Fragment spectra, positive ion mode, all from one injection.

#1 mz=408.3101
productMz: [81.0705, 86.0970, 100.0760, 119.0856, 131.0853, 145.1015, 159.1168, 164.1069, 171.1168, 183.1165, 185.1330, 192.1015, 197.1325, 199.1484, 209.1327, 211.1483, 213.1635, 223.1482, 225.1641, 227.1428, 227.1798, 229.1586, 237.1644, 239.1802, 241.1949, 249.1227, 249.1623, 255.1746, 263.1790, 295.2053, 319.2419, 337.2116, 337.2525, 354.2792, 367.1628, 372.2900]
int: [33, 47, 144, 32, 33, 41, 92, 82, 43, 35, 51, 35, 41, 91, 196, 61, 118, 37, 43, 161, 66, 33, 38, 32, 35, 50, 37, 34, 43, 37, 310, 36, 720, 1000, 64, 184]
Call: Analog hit: glycocholic acid | CC(CCC(=O)NCC(=O)O)C1CCC2C3C(O)CC4CC(O)CCC4(C)C3CC(O)C12C | [M+H]+ | delta -58.0055 | -C2H2O2. That gives C24H41NO4 ([M+H]+). The formula is firmer than the structure. It comes off at 5.5 min.
Assigned peaks: 372.2900: C24H38NO2+ (loss of 2 H2O); 354.2792: C24H36NO+ (loss of 3 H2O); 337.2525: C24H33O+ (loss of H9NO3); 319.2419: C24H31+ (loss of H11NO4); 295.2053: C21H27O+ (loss of C3H15NO3); 223.1482: C17H19+ (loss of C7H23NO4); 213.1635: C16H21+ (loss of C8H21NO4); 211.1483: C16H19+ (loss of C8H23NO4); 209.1327: C16H17+ (loss of C8H25NO4); 199.1484: C15H19+; 197.1325: C15H17+; 185.1330: C14H17+; 183.1165: C14H15+; 171.1168: C13H15+; 159.1168: C12H15+; 145.1015: C11H13+; 131.0853: C10H11+; 119.0856: C9H11+; 100.0760: C5H10NO+; 81.0705: C6H9+

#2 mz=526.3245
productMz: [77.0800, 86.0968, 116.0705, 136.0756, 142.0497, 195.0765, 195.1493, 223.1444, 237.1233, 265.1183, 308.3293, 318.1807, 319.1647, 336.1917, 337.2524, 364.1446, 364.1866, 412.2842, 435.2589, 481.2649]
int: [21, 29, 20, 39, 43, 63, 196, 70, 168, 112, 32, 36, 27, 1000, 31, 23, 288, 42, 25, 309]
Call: Unknown. It comes off at 5.6 min.

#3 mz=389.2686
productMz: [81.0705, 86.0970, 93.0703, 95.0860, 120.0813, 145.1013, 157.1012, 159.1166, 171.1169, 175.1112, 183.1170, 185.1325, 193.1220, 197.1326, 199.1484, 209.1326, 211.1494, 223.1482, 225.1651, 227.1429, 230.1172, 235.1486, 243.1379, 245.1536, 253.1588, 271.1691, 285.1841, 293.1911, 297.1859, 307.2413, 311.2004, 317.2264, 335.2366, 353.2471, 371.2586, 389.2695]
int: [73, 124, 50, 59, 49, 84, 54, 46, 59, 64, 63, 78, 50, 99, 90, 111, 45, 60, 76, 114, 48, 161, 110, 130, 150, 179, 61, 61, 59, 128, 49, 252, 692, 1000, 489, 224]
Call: The ion is best explained as C24H37O4+. It comes off at 5.7 min.
Assigned peaks: 389.2695: C24H37O4+ precursor; 371.2586: C24H35O3+ (loss of H2O); 353.2471: C24H33O2+ (loss of 2 H2O); 335.2366: C24H31O+ (loss of 3 H2O); 317.2264: C24H29+ (loss of H8O4); 311.2004: C21H27O2+ (loss of C3H10O2); 307.2413: C23H31+ (loss of CH6O4); 293.1911: C21H25O+ (loss of C3H12O3); 285.1841: C19H25O2+ (loss of C5H12O2); 271.1691: C18H23O2+ (loss of C6H14O2); 245.1536: C16H21O2+ (loss of C8H16O2); 243.1379: C16H19O2+ (loss of C8H18O2); 227.1429: C16H19O+ (loss of C8H18O3); 225.1651: C17H21+ (loss of C7H16O4); 209.1326: C16H17+ (loss of C8H20O4); 199.1484: C15H19+ (loss of C9H18O4); 197.1326: C15H17+ (loss of C9H20O4); 193.1220: C12H17O2+ (loss of C12H20O2); 185.1325: C14H17+; 183.1170: C14H15+; 175.1112: C12H15O+; 171.1169: C13H15+; 159.1166: C12H15+; 157.1012: C12H13+; 145.1013: C11H13+; 95.0860: C7H11+; 93.0703: C7H9+; 81.0705: C6H9+

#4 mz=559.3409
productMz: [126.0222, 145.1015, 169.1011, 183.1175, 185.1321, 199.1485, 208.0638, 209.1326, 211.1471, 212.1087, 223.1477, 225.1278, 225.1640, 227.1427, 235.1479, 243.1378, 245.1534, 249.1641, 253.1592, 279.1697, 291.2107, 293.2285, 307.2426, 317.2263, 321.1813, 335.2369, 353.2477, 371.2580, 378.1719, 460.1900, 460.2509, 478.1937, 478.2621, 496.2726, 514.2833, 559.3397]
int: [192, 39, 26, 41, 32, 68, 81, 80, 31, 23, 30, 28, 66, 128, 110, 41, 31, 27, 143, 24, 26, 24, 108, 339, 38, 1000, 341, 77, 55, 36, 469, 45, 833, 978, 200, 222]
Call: Unknown. It comes off at 5.7 min.

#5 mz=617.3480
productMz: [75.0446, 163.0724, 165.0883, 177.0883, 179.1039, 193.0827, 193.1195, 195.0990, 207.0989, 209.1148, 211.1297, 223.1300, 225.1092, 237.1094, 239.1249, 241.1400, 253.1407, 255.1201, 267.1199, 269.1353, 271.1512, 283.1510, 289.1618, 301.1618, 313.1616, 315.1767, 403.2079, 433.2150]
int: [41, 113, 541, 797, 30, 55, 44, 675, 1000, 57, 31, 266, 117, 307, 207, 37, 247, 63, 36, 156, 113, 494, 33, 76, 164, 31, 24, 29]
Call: Unassigned. It comes off at 5.7 min.

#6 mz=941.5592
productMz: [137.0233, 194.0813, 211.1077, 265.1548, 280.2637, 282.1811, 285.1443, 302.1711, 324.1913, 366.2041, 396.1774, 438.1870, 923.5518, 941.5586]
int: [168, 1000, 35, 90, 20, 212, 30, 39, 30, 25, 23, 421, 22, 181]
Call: Not annotated. It comes off at 5.7 min.

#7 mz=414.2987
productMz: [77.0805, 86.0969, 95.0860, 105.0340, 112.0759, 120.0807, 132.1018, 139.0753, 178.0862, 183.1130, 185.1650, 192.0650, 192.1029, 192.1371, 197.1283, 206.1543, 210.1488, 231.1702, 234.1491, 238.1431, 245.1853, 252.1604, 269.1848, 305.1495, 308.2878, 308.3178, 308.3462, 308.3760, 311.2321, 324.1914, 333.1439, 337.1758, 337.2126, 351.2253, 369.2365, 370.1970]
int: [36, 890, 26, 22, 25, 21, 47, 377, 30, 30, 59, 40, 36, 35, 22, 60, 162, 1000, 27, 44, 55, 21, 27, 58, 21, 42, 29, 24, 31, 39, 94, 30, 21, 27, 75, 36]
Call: Not annotated. It comes off at 5.7 min.

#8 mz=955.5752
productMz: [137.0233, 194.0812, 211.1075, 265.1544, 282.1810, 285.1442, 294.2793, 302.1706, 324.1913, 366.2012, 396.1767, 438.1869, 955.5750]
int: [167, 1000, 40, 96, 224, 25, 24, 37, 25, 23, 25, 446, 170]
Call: No annotation. It comes off at 5.9 min.

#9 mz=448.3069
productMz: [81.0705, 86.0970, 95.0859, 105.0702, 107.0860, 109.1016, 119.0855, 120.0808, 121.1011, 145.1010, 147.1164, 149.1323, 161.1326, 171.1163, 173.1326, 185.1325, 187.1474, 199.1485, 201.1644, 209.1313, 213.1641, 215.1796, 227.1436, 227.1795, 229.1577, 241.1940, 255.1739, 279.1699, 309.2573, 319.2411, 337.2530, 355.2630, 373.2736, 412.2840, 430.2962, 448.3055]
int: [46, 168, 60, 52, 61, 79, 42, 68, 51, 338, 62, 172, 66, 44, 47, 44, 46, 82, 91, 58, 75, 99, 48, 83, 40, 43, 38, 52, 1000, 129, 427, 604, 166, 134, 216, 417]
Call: The ion is C26H42NO5+. Class: Steroids and steroid derivatives. It comes off at 5.9 min.
Assigned peaks: 448.3055: C26H42NO5+ precursor; 430.2962: C26H40NO4+ (loss of H2O); 412.2840: C26H38NO3+ (loss of 2 H2O); 373.2736: C24H37O3+ (loss of C2H5NO2); 355.2630: C24H35O2+ (loss of C2H7NO3); 337.2530: C24H33O+ (loss of C2H9NO4); 319.2411: C24H31+ (loss of C2H11NO5); 309.2573: C23H33+ (loss of C3H9NO5); 241.1940: C18H25+; 229.1577: C16H21O+; 227.1795: C17H23+; 227.1436: C16H19O+; 215.1796: C16H23+; 213.1641: C16H21+; 201.1644: C15H21+; 199.1485: C15H19+; 187.1474: C14H19+; 185.1325: C14H17+; 173.1326: C13H17+; 171.1163: C13H15+; 161.1326: C12H17+; 149.1323: C11H17+; 147.1164: C11H15+; 145.1010: C11H13+; 121.1011: C9H13+; 120.0808: C8H10N+; 119.0855: C9H11+; 109.1016: C8H13+; 107.0860: C8H11+; 105.0702: C8H9+; 95.0859: C7H11+; 86.0970: C5H12N+; 81.0705: C6H9+

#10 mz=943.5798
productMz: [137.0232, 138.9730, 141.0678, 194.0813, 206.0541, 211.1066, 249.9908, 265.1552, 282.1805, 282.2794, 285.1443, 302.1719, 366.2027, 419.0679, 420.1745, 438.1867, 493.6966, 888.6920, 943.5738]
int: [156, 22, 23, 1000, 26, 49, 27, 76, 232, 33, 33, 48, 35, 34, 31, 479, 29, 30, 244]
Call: Unknown. It comes off at 5.9 min.

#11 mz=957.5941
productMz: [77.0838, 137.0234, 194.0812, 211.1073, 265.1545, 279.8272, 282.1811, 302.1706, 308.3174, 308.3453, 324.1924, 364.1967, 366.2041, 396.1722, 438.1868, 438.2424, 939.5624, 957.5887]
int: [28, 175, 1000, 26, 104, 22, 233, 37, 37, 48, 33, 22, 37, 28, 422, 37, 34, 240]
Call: Unknown. It comes off at 6.1 min.

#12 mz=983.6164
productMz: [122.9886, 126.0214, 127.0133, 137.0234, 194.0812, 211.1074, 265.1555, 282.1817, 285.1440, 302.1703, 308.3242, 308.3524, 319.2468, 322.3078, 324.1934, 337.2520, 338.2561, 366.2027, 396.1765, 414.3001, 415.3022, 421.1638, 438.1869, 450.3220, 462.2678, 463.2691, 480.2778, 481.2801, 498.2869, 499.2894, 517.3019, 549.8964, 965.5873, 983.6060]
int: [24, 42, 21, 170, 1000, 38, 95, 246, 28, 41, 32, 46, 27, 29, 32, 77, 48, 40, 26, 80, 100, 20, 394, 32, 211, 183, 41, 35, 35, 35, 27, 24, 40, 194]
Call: Not annotated. It comes off at 6.1 min.

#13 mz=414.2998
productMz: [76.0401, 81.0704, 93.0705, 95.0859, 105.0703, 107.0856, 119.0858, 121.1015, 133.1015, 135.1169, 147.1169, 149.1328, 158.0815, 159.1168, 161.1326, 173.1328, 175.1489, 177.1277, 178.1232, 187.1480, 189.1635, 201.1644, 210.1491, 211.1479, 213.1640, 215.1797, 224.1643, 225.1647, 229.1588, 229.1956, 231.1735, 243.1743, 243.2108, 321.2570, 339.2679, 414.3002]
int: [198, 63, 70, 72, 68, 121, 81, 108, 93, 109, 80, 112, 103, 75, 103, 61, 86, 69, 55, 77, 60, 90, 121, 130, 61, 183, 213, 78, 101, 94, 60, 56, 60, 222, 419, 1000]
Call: The ion is C26H40NO3+. Class: Steroids and steroid derivatives. It comes off at 6.1 min.
Assigned peaks: 414.3002: C26H40NO3+ precursor; 339.2679: C24H35O+ (loss of C2H5NO2); 321.2570: C24H33+ (loss of C2H7NO3); 243.2108: C18H27+ (loss of C8H13NO3); 243.1743: C17H23O+ (loss of C9H17NO2); 231.1735: C16H23O+ (loss of C10H17NO2); 229.1956: C17H25+ (loss of C9H15NO3); 229.1588: C16H21O+ (loss of C10H19NO2); 224.1643: C13H22NO2+ (loss of C13H18O); 215.1797: C16H23+ (loss of C10H17NO3); 213.1640: C16H21+; 211.1479: C16H19+; 210.1491: C12H20NO2+; 201.1644: C15H21+; 189.1635: C14H21+; 187.1480: C14H19+; 178.1232: C11H16NO+; 177.1277: C12H17O+; 175.1489: C13H19+; 173.1328: C13H17+; 161.1326: C12H17+; 159.1168: C12H15+; 158.0815: C7H12NO3+; 149.1328: C11H17+; 147.1169: C11H15+; 135.1169: C10H15+; 133.1015: C10H13+; 121.1015: C9H13+; 119.0858: C9H11+; 107.0856: C8H11+; 105.0703: C8H9+; 95.0859: C7H11+; 93.0705: C7H9+; 81.0704: C6H9+; 76.0401: C2H6NO2+

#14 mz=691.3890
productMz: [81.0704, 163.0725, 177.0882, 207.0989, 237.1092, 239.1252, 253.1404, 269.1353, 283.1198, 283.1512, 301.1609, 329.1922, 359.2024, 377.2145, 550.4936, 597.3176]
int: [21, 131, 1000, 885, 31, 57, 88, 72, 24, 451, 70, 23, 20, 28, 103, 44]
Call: No annotation. It comes off at 6.3 min.

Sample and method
Species: Alteromonas
Acquired on: Q Exactive
Medium: iron-free medium
Extract: PPL SPE, acidified to pH 2
Genotype: wild type
Method: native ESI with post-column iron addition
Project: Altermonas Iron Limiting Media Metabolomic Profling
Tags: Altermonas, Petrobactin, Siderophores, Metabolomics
